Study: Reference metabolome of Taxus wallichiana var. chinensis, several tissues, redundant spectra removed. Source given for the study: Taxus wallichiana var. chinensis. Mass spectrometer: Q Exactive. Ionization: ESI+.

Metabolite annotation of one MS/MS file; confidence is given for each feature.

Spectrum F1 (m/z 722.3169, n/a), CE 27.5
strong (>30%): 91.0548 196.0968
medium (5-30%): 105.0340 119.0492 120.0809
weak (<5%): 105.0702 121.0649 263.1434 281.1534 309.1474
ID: Composition C39H48NO12+; not identified further. Class: Prenol lipids.

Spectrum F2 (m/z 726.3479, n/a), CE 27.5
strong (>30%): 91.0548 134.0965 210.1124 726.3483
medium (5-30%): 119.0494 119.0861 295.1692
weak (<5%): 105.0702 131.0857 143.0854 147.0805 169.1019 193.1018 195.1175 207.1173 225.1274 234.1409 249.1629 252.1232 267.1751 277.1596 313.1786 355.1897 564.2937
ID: Peaks explained: 295.1692 C20H23O2+, 210.1124 C11H16NO3+, 134.0965 C9H12N+, 119.0861 C9H11+, 119.0494 C8H7O+, 91.0548 C7H7+. C39H52NO12+; most likely C39H51NO12 as [M+H]+. No structure assigned.

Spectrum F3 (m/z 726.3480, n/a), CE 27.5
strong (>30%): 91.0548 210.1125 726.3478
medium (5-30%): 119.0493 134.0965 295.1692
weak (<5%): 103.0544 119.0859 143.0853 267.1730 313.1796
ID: Composition C39H52NO12+; not identified further.

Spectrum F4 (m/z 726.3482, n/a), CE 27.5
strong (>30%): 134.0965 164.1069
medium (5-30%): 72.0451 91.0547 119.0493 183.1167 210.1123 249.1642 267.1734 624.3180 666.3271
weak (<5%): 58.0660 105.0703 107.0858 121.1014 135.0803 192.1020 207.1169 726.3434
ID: C39H52NO12+; most likely C39H51NO12 as [M+H]+. No structure assigned.

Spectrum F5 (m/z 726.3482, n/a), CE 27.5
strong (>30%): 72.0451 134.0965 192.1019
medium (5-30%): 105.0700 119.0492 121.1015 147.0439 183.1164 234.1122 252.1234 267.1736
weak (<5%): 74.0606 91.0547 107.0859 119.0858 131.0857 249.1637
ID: Fragments: 134.0965 C9H12N+, 72.0451 C3H6NO+. Composition C39H52NO12+; not identified further.

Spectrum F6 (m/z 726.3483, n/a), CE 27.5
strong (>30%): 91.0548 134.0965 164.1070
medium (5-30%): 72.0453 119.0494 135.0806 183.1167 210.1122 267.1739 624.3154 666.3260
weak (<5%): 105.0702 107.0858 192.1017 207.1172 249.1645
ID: Main product ions: 164.1070 C10H14NO+, 134.0965 C9H12N+. C39H52NO12+; most likely C39H51NO12 as [M+H]+. No structure assigned.

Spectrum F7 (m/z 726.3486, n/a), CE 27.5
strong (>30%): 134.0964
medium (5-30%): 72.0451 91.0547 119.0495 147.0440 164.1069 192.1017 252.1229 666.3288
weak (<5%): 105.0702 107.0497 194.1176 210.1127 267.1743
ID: C39H52NO12+; most likely C39H51NO12 as [M+H]+. No structure assigned.

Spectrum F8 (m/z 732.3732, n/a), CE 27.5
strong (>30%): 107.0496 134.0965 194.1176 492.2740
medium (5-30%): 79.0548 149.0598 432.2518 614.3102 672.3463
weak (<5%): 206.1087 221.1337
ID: Assigned ions: 614.3102 C37H44NO7+, 492.2740 C30H38NO5+, 194.1176 C11H16NO2+, 149.0598 C9H9O2+, 134.0965 C9H12N+, 107.0496 C7H7O+. C42H54NO10+; most likely C42H53NO10 as [M+H]+. No structure assigned. Class: Prenol lipids.

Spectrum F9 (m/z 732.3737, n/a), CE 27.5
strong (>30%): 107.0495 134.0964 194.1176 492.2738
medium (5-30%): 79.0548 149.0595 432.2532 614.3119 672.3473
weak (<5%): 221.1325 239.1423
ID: C42H54NO10+; most likely C42H53NO10 as [M+H]+. No structure assigned. Class: Prenol lipids.

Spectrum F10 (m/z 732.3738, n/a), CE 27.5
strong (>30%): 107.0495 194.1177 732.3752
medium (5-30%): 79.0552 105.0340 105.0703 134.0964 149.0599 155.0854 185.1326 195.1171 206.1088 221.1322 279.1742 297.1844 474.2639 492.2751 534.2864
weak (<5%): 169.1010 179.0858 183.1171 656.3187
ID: C42H54NO10+; most likely C42H53NO10 as [M+H]+. No structure assigned. Class: Prenol lipids.

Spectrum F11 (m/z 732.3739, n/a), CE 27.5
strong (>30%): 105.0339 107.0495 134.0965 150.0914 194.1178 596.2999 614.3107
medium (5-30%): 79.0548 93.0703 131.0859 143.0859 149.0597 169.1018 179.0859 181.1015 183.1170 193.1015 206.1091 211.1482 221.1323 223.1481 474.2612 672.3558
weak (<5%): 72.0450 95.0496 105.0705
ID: Peaks explained: 596.2999 C37H42NO6+, 194.1178 C11H16NO2+, 107.0495 C7H7O+. C42H54NO10+; most likely C42H53NO10 as [M+H]+. No structure assigned. Class: Prenol lipids.

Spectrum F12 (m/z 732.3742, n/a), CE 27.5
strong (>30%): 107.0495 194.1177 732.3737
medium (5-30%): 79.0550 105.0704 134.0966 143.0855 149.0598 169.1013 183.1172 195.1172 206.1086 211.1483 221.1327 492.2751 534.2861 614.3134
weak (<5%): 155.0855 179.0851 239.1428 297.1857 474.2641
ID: C42H54NO10+; most likely C42H53NO10 as [M+H]+. No structure assigned. Class: Prenol lipids.

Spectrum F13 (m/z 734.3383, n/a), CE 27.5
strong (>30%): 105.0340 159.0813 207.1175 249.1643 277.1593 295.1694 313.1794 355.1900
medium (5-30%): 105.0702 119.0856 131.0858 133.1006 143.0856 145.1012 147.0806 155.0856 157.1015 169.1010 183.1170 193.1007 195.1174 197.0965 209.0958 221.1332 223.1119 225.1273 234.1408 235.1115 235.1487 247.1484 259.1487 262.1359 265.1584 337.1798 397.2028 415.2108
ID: Composition C37H52NO14+; not identified further.

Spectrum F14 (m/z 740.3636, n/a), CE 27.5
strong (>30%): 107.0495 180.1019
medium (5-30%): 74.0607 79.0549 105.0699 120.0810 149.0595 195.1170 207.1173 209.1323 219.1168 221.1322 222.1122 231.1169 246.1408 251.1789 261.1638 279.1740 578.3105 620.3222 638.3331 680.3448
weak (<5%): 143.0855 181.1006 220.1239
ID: C40H54NO12+; most likely C40H53NO12 as [M+H]+. No structure assigned. Class: Prenol lipids.

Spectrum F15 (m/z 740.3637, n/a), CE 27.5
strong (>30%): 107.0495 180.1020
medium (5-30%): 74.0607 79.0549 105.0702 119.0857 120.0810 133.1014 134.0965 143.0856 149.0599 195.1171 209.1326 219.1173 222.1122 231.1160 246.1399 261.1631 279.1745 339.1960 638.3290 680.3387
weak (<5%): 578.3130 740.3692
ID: C40H54NO12+; most likely C40H53NO12 as [M+H]+. No structure assigned. Class: Prenol lipids.

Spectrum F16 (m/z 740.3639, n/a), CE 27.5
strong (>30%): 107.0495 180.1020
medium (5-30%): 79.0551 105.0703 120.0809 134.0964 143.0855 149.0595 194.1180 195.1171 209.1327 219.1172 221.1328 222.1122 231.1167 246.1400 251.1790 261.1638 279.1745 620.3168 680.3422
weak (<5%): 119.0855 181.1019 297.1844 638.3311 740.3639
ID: Fragments: 180.1020 C10H14NO2+, 107.0495 C7H7O+. C40H54NO12+; most likely C40H53NO12 as [M+H]+. No structure assigned. Class: Prenol lipids.

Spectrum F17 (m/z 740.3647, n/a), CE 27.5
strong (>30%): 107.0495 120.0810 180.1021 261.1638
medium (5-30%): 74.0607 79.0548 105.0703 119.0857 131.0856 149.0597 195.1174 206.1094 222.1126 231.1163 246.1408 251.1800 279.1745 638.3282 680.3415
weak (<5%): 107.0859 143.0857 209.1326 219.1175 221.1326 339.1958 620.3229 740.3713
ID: C40H54NO12+; most likely C40H53NO12 as [M+H]+. No structure assigned. Class: Prenol lipids.

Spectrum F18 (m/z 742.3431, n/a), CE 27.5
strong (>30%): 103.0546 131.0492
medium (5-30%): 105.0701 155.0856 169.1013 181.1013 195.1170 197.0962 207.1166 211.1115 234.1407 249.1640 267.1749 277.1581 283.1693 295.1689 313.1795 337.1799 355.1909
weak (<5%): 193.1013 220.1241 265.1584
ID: C39H52NO13+; most likely C39H48O13 as [M+NH4]+. No structure assigned. Class: Prenol lipids.
